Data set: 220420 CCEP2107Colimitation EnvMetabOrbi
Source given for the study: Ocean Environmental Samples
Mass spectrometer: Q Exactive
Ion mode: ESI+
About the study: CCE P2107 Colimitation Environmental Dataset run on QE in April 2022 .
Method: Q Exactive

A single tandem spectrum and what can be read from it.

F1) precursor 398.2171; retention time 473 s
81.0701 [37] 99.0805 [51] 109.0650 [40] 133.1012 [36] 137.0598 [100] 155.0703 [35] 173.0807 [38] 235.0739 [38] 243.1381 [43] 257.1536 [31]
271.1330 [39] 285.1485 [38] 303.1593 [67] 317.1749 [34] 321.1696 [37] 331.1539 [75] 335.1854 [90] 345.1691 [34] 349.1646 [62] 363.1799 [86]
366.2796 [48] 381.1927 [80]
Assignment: Ion C20H32NO7+, likely [M+NH4]+ of C20H28O7; structure open. Confidence 0.97.
Peak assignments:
363.1799: C20H27O6+ (H2O + NH3 lost)
349.1646: C19H25O6+ (CH7NO lost)
345.1691: C20H25O5+ (2 H2O + NH3 lost)
335.1854: C19H27O5+ (CH5NO2 lost)
331.1539: C19H23O5+ (CH9NO2 lost)
321.1696: C18H25O5+ (C2H7NO2 lost)
317.1749: C19H25O4+ (CH7NO3 lost)
303.1593: C18H23O4+ (C2H9NO3 lost)
285.1485: C18H21O3+
271.1330: C17H19O3+
257.1536: C17H21O2+
173.0807: C8H13O4+
155.0703: C8H11O3+
137.0598: C8H9O2+
133.1012: C10H13+
109.0650: C7H9O+
99.0805: C6H11O+
81.0701: C6H9+
